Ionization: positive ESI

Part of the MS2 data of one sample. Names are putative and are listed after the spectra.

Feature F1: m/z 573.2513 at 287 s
573.2517:100[C25H42NaO13+ (precursor)] 501.2305:2[C22H38NaO11+ loss of C3H4O2] 343.1362:3[C14H24NaO8+]
Feature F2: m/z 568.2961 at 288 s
568.2963:50[C25H46NO13+ (precursor)] 551.2692:2 347.1703:6[C16H27O8+] 99.0441:100[C5H7O2+]
Feature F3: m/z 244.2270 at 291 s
244.2273:100[C14H30NO2+ (precursor)] 226.2165:11[C14H28NO+ loss of H2O] 214.2167:15[C13H28NO+ loss of CH2O] 198.2217:3[C13H28N+ loss of CH2O2] 60.0444:4[C2H6NO+ loss of C12H24O] 57.0699:3[C4H9+ loss of C10H21NO2]
Feature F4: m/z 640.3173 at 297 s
640.3172:46[C28H50NO15+ (precursor)] 419.1909:2 99.0441:100[C5H7O2+]
Feature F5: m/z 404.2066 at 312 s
387.1800:57[C22H27O6+ loss of NH3] 267.1224:15[C14H19O5+ loss of C8H11NO] 121.0648:43[C8H9O+] 105.0698:100[C8H9+]
Feature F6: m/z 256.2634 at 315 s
256.2635:100[C16H34NO+ (precursor)] 226.2528:13[C15H32N+ loss of CH2O] 95.0855:14[C7H11+ loss of C9H23NO] 81.0698:14[C6H9+ loss of C10H25NO] 69.0699:11[C5H9+ loss of C11H25NO] 67.0542:13[C5H7+ loss of C11H27NO] 60.0444:31[C2H6NO+ loss of C14H28] 55.0542:14[C4H7+]
Feature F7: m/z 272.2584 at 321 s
272.2584:100[C16H34NO2+ (precursor)] 254.2480:16[C16H32NO+ loss of H2O] 242.2479:20[C15H32NO+ loss of CH2O] 226.2532:8[C15H32N+ loss of CH2O2] 95.0854:7[C7H11+ loss of C9H23NO2] 86.0600:5[C4H8NO+ loss of C12H26O] 81.0698:6[C6H9+ loss of C10H25NO2] 71.0855:7[C5H11+] 69.0699:9[C5H9+] 60.0444:14[C2H6NO+] 57.0699:15[C4H9+] 56.0495:19[C3H6N+] 55.0542:9[C4H7+]
Feature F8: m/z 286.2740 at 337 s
286.2743:100[C17H36NO2+ (precursor)] 268.2636:10[C17H34NO+ loss of H2O] 256.2636:11[C16H34NO+ loss of CH2O] 240.2686:3[C16H34N+ loss of CH2O2] 60.0444:4[C2H6NO+] 57.0699:2[C4H9+]
Feature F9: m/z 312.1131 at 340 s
312.1132:60[C20H14N3O+ (precursor)] 213.0660:13 185.0710:100[C11H9N2O+ loss of C9H5N] 167.0605:33[C11H7N2+ loss of C9H7NO]
Feature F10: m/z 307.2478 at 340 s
307.2481:19[C16H35O5+ (precursor)] 173.1536:19[C10H21O2+ loss of C6H14O3] 115.1117:18[C7H15O+ loss of C9H20O4] 59.0492:100[C3H7O+]
Feature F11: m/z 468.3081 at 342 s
468.3083:59[C22H47NO7P+ (precursor)] 450.2983:10[C22H45NO6P+ loss of H2O] 184.0734:94[C5H15NO4P+] 124.9999:36[C2H6O4P+] 104.1070:100[C5H14NO+] 86.0964:67[C5H12N+] 60.0808:20[C3H10N+]
Feature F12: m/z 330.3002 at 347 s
330.3005:73[C19H40NO3+ (precursor)] 312.2898:4 282.2791:4 74.0601:100[C3H8NO+] 60.0444:8[C2H6NO+]
Feature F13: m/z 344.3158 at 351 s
344.3159:56[C20H42NO3+ (precursor)] 300.2898:34[C18H38NO2+ loss of C2H4O] 282.2792:19[C18H36NO+ loss of C2H6O2] 88.0757:48[C4H10NO+] 69.0699:7[C5H9+] 60.0444:100[C2H6NO+] 57.0699:7[C4H9+] 56.0495:9[C3H6N+] 55.0543:6[C4H7+]
Feature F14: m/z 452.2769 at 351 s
452.2746:6[C21H43NO7P+ (precursor)] 434.2666:9[C21H41NO6P+ loss of H2O] 391.2267:5 311.2580:100[C19H35O3+ loss of C2H8NO4P] 280.2639:11[C18H34NO+ loss of C3H9O6P] 237.2209:5[C16H29O+] 155.0108:6[C3H8O5P+] 121.1012:5[C9H13+] 98.9841:6[H4O4P+] 97.1014:6[C7H13+] 95.0857:11[C7H11+] 93.0699:7[C7H9+] 83.0854:11[C6H11+] 81.0697:10[C6H9+] 69.0699:21[C5H9+] 67.0546:9[C5H7+] 62.0600:34[C2H8NO+] 57.0700:6[C4H9+] 55.0542:15[C4H7+]
Feature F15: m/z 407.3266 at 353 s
407.3268:93[C24H43N2O3+ (precursor)] 389.3163:54[C24H41N2O2+ loss of H2O] 194.1046:9 193.0973:100[C10H13N2O2+] 165.1023:8[C9H13N2O+] 149.1077:4 147.0918:15[C9H11N2+] 121.0761:4[C7H9N2+]
Feature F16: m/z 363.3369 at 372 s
363.3369:91[C23H43N2O+ (precursor)] 345.3263:62[C23H41N2+ loss of H2O] 150.1153:12[C9H14N2+•] 149.1074:100[C9H13N2+]
Feature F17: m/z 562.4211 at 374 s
562.4212:100[C32H56N3O5+ (precursor)] 544.4105:33[C32H54N3O4+ loss of H2O] 500.4208:30[C31H54N3O2+ loss of CH2O3] 435.3582:5[C26H47N2O3+ loss of C6H9NO2] 419.3631:57[C26H47N2O2+ loss of C6H9NO3] 417.3468:4[C26H45N2O2+ loss of C6H11NO3]
Feature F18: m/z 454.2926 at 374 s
454.2929:89[C21H45NO7P+ (precursor)] 436.2823:38[C21H43NO6P+ loss of H2O] 393.2402:10[C19H38O6P+ loss of C2H7NO] 314.2764:4 313.2739:100[C19H37O3+ loss of C2H8NO4P] 282.2792:9[C18H36NO+ loss of C3H9O6P] 71.0855:5[C5H11+] 62.0601:29[C2H8NO+] 57.0699:6[C4H9+]
Feature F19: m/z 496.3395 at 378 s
496.3396:70[C24H51NO7P+ (precursor)] 478.3286:11[C24H49NO6P+ loss of H2O] 184.0734:100[C5H15NO4P+] 124.9999:28[C2H6O4P+] 104.1070:98[C5H14NO+] 86.0964:54[C5H12N+] 71.0855:2 71.0731:3 60.0808:16[C3H10N+] 57.0699:4[C4H9+]
Feature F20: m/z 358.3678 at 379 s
358.3683:100[C22H48NO2+ (precursor)] 340.3578:5[C22H46NO+ loss of H2O] 106.0863:10 102.0913:5 88.0757:19 74.0601:10 71.0855:4[C5H11+] 70.0652:14 57.0699:10[C4H9+]
Feature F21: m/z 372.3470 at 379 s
372.3472:51[C22H46NO3+ (precursor)] 328.3214:31[C20H42NO2+ loss of C2H4O] 88.0757:35[C4H10NO+] 60.0444:100[C2H6NO+]
Feature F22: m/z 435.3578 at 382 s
435.3579:100[C26H47N2O3+ (precursor)] 417.3474:57[C26H45N2O2+ loss of H2O] 194.1049:9 193.0972:93[C10H13N2O2+] 165.1023:8[C9H13N2O+] 147.0917:16[C9H11N2+] 121.0759:5[C7H9N2+]

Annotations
F1 (573.2513): Likely formula C25H42O13 ([M+Na]+, ion C25H42NaO13+). Estimated probability 0.92.
F2 (568.2961): Likely formula C25H42O13 ([M+NH4]+, ion C25H46NO13+). Estimated probability 0.86.
F3 (244.2270): Likely formula C14H29NO2 ([M+H]+, ion C14H30NO2+). Estimated probability 0.91.
F4 (640.3173): Likely formula C28H46O15 ([M+NH4]+, ion C28H50NO15+). Estimated probability 0.72.
F5 (404.2066): Likely formula C22H26O6 ([M+NH4]+, ion C22H30NO6+). Estimated probability 0.97.
Possible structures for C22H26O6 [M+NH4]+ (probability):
  Cc1ccc(C2OC3COC(c4ccc(C)cc4)OC3C(C(O)CO)O2)cc1: 0.47
  Cc1cccc(C2OC3COC(c4cccc(C)c4)OC3C(C(O)CO)O2)c1: 0.06
  Cc1ccccc1C1OC2COC(c3ccccc3C)OC2C(C(O)CO)O1: 0.05
  Cc1ccc(C2OCC(C3OC(c4ccc(C)cc4)OC3C(O)CO)O2)cc1: 0.04
  something else: 0.38
F6 (256.2634): Ion formula C16H34NO+; adduct and structure open.
F7 (272.2584): Ion formula C16H34NO2+; adduct and structure open. Class: Organooxygen compounds.
F8 (286.2740): Likely formula C17H35NO2 ([M+H]+, ion C17H36NO2+).
Possible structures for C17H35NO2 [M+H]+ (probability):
  3-dehydro-15-methylhexadecasphinganine, CC(C)CCCCCCCCCCCC(=O)C(N)CO: 0.14
  2-amino-1-hydroxyheptadecan-3-one, CCCCCCCCCCCCCCC(=O)C(N)CO: 0.04
  something else: 0.82
F9 (312.1131): Likely formula C20H13N3O ([M+H]+, ion C20H14N3O+).
Possible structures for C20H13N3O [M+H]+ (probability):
  (1H-Indol-3-yl)(9H-pyrido[3,4-b]indol-1-yl)methanone, O=C(c1c[nH]c2ccccc12)c1nccc2c1[nH]c1ccccc12: 0.16
  Marinoquinoline F, O=C(c1c[nH]c2ccccc12)c1nc2ccccc2c2cc[nH]c12: 0.10
  something else: 0.74
F10 (307.2478): Likely formula C16H34O5 ([M+H]+, ion C16H35O5+). Class: Organooxygen compounds.
Possible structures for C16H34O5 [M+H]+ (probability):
  CCCCOCC(C)OCC(C)OCC(C)OCC(C)O: 0.30
  3-[3-[3-(3-butoxypropoxy)propoxy]propoxy]propan-1-ol, CCCCOCCCOCCCOCCCOCCCO: 0.24
  2-[2-[2-(2-butoxypropoxy)propoxy]propoxy]propan-1-ol, CCCCOC(C)COC(C)COC(C)COC(C)CO: 0.05
  something else: 0.41
F11 (468.3081): Level 3: LPC 14:0 | C22H46NO7P | [M+H]+.
F12 (330.3002): Ion formula C19H40NO3+; adduct and structure open. Estimated probability 1.00.
F13 (344.3158): Ion formula C20H42NO3+; adduct and structure open. Estimated probability 0.98.
Possible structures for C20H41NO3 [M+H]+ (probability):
  4-(hydroxymethyl)-2-methyl-6-tetradecyl-1,3-oxazinan-5-ol, CCCCCCCCCCCCCCC1OC(C)NC(CO)C1O: 0.39
  something else: 0.61
F14 (452.2769): Fragments are those of a lysophosphatidylethanolamine. Mass fits LPE 16:1, C21H42NO7P, as [M+H]+. The chain is known only by its carbons and double bonds.
F15 (407.3266): Ion formula C24H43N2O3+; adduct and structure open. Estimated probability 0.99.
F16 (363.3369): Likely formula C23H42N2O ([M+H]+, ion C23H43N2O+). Estimated probability 0.95.
F17 (562.4211): Tentative composition C32H56N3O5+. Estimated probability 0.61.
Possible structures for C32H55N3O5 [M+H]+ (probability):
  CC(=O)NCCCCNC1CCC2(C)C(C1)CC(O)C1C2CCC2(C)C(C(C)CCC(=O)NCC(=O)O)CCC12: 0.11
  CC1C(O)CCC2CC(CCCC3C#CCC4CC(C)(CCN4)NCC(O)(CC(=O)O)CCC(CO)C3)CCN21 (in silico): 0.05
  something else: 0.84
F18 (454.2926): Fragments are those of a lysophosphatidylethanolamine. Mass fits LPE 16:0, C21H44NO7P, as [M+H]+. Branching and the place of the chain on the backbone are not determined.
F19 (496.3395): LPC 16:0, C24H50NO7P, [M+H]+; lysophosphatidylcholine by its class-specific fragments.
F20 (358.3678): Ion formula C22H48NO2+; adduct and structure open. Estimated probability 1.00.
F21 (372.3470): Ion formula C22H46NO3+; adduct and structure open. Estimated probability 0.93.
F22 (435.3578): Tentative composition C26H47N2O3+.
Possible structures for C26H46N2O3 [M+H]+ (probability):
  CC(CCC(=O)NCCN)C1CCC2C3C(O)CC4CC(O)CCC4(C)C3CCC12C: 0.22
  something else: 0.78
